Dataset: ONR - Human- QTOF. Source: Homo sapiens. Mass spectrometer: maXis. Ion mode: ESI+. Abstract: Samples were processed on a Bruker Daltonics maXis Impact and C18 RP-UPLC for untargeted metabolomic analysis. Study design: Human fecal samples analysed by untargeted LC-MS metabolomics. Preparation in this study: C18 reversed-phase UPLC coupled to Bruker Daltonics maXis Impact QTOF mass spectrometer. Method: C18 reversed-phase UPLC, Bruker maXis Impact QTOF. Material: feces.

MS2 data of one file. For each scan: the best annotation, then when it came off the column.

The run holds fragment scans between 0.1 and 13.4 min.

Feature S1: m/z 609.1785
strong (>30%): 609.179 [C26H34NaO15+ precursor]
medium (5-30%): 267.085 315.086 [C17H15O6+] 606.224 205.045 549.154 [C24H30NaO13+] 447.124 [C20H24NaO10+] 365.085 607.235 303.089 283.148 [C22H19+]
weak (<5%): 136.075 304.085 297.075 [C17H13O5+] 151.043 579.144
Interpretation: Ion C26H34NaO15+, likely [M+Na]+ of C26H34O15; structure open. RT 206 s.

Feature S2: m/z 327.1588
strong (>30%): 137.059 [C8H9O2+] 164.070 136.075 163.074 [C10H11O2+]
medium (5-30%): 133.064 [C9H9O+] 131.050 [C9H7O+] 182.081 325.201 165.074 151.075 [C9H11O2+] 135.079 145.064 [C10H9O+] 122.035 138.062 235.110 189.092 105.069 [C8H9+] 103.054 [C8H7+] 181.050 [C9H9O4+]
weak (<5%): 157.062 175.074 263.107 [C18H15O2+]
Interpretation: The ion is C20H23O4+. RT 239 s.
Candidates, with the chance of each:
18% Secoisolariciresinol, COc1cc(CC(CO)C(CO)Cc2ccc(O)c(OC)c2)ccc1O as [M+H-2H2O]+
5% CC=Cc1cc(OC)c2c(c1)C(C)C(c1ccc(O)c(OC)c1)O2 as [M+H]+
77% something else

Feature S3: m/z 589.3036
strong (>30%): 466.233 [C26H32N3O5+] 464.217 [C26H30N3O5+] 465.221 297.123 [C17H17N2O3+] 589.304 [C33H41N4O6+ precursor]
medium (5-30%): 299.139 [C17H19N2O3+] 467.239 300.139 [C21H18NO+] 468.244 344.176 [C22H22N3O+] 126.092 [C7H12NO+] 421.234 180.101 [C10H14NO2+] 404.195 [C24H26N3O3+]
weak (<5%): 587.281 392.193 406.214 343.160 [C14H23N4O6+] 301.158 [C22H21O+] 347.197 [C19H27N2O4+]
Interpretation: Ion C33H41N4O6+, likely [M+H]+ of C33H40N4O6; structure open. Likely class: Tetrapyrroles and derivatives. RT 310 s.
Candidates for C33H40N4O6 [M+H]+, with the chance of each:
12% CC=C1C(=CC2=NC(=Cc3[nH]c(CC4NC(=O)C(CC)=C4C)c(C)c3CCC(=O)O)C(CCC(=O)O)=C2C)NC(=O)C1C (in silico)
88% something else

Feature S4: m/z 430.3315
strong (>30%): 430.331 [C27H44NO3+ precursor]
medium (5-30%): 128.071 [C6H10NO2+]
weak (<5%): 273.221 [C19H29O+] 161.132 [C12H17+] 100.076 [C5H10NO+] 255.210 [C19H27+] 140.107 [C8H14NO+] 156.100 129.073 412.319 [C27H42NO2+] 274.225 158.116 147.115
Interpretation: The ion is C27H44NO3+. Likely class: Steroids and steroid derivatives. RT 284 s.

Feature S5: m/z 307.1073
strong (>30%): 261.102 [C17H13N2O+]
medium (5-30%): 307.107 [C18H15N2O3+ precursor] 262.105
Interpretation: Ion C18H15N2O3+, likely [M+H]+ of C18H14N2O3; structure open. RT 236 s.

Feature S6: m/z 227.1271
strong (>30%): 121.102 [C9H13+] 163.112 [C11H15O+]
medium (5-30%): 135.116 [C10H15+] 145.101 [C11H13+] 119.085 [C9H11+] 93.070 [C7H9+] 131.087 149.095 [C10H13O+] 107.085 [C8H11+] 121.065 [C8H9O+] 91.053 79.055 191.106 [C12H15O2+] 117.070 [C9H9+] 81.070 [C6H9+]
weak (<5%): 122.106 105.070 [C8H9+] 181.121 [C11H17O2+]
Interpretation: Ion C12H19O4+, likely [M+H]+ of C12H18O4; structure open. RT 221 s.
Candidates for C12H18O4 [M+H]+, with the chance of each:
16% 12-hydroxyjasmonic acid, O=C(O)CC1CCC(=O)C1CC=CCCO
10% 5-[4-(5-oxooxolan-2-yl)butyl]oxolan-2-one, O=C1CCC(CCCCC2CCC(=O)O2)O1
3% 3-(2-oxo-1-oxaspiro[4.5]decan-4-yl)propanoic acid, O=C(O)CCC1CC(=O)OC12CCCCC2
71% something else

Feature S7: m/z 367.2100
strong (>30%): 367.210 [C20H31O6+ precursor] 349.199 [C20H29O5+] 267.175 [C19H23O+]
medium (5-30%): 285.184 [C19H25O2+] 147.116 [C11H15+] 239.179 [C18H23+] 199.147 [C15H19+] 365.194 313.180 [C20H25O3+] 119.087 195.101 [C11H15O3+] 208.094 257.188 131.085 [C10H11+] 251.126 [C14H19O4+] 95.085 [C7H11+] 139.075 [C8H11O2+] 107.087 149.095 157.103 133.100 [C10H13+] 183.108
Interpretation: The ion is C20H31O6+. RT 260 s.

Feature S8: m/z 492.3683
strong (>30%): 474.357 [C29H48NO4+] 475.362
medium (5-30%): 128.070 [C6H10NO2+] 476.365
Interpretation: Ion C29H50NO5+, likely [M+H]+ of C29H49NO5; structure open. Likely class: Steroids and steroid derivatives. RT 270 s.

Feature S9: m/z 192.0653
strong (>30%): 146.060 [C9H8NO+] 128.050 [C9H6N+]
medium (5-30%): 132.043 [C8H6NO+] 147.063 129.053 118.065 [C8H8N+] 135.043
Interpretation: (2-oxo-2,3-dihydro-1H-indol-3-yl)acetic acid, C10H9NO3, [M+H]+, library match (level 2). SMILES O=C(O)CC1C(O)=Nc2ccccc21 Ambiguous: 2-oxo-1,2,3,4-tetrahydroquinoline-4-carboxylic acid (O=C1CC(C(=O)O)c2ccccc2N1) fits too. RT 191 s.

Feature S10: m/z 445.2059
strong (>30%): 265.142 [C15H21O4+] 193.085 [C11H13O3+]
medium (5-30%): 247.131 [C15H19O3+] 175.074 266.145 111.044 [C6H7O2+] 159.079 159.116 [C12H15+] 147.080 [C10H11O+] 199.112 [C14H15O+] 211.113 201.128 [C14H17O+] 217.122 [C14H17O2+] 187.110 105.070 [C8H9+] 229.119 248.134 161.095 [C11H13O+] 145.101 [C11H13+] 155.106 189.089 194.088
Interpretation: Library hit: CC(C=CC1(O)C2(C)COC1(C)CC(OC1OC(CO)C(O)C(O)C1O)C2)=CC(=O)O; C21H32O10; [M+H]+. No standard was run, so an isomer is possible. RT 209 s.

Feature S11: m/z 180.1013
strong (>30%): 134.096 [C9H12N+] 119.073 [C8H9N+•]
medium (5-30%): 118.064 [C8H8N+] 91.055 [C7H7+] 105.069 [C8H9+] 120.075 135.099 97.967 118.917 111.092 133.084 79.055 [C6H7+]
Interpretation: Ion C10H14NO2+, likely [M+H]+ of C10H13NO2; structure open. RT 37 s.
Candidates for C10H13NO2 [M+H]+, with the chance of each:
46% N-Methylphenylalanine, CNC(Cc1ccccc1)C(=O)O
54% something else

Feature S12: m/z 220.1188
strong (>30%): 148.061 [C6H6N5+] 220.119 [C10H14N5O+ precursor]
medium (5-30%): 160.062 [C7H6N5+] 136.061 [C5H6N5+] 119.035 [C5H3N4+] 202.108 [C10H12N5+] 149.064
weak (<5%): 185.082 [C10H9N4+]
Interpretation: The ion is C10H14N5O+. Likely class: Imidazopyrimidines. RT 21 s.
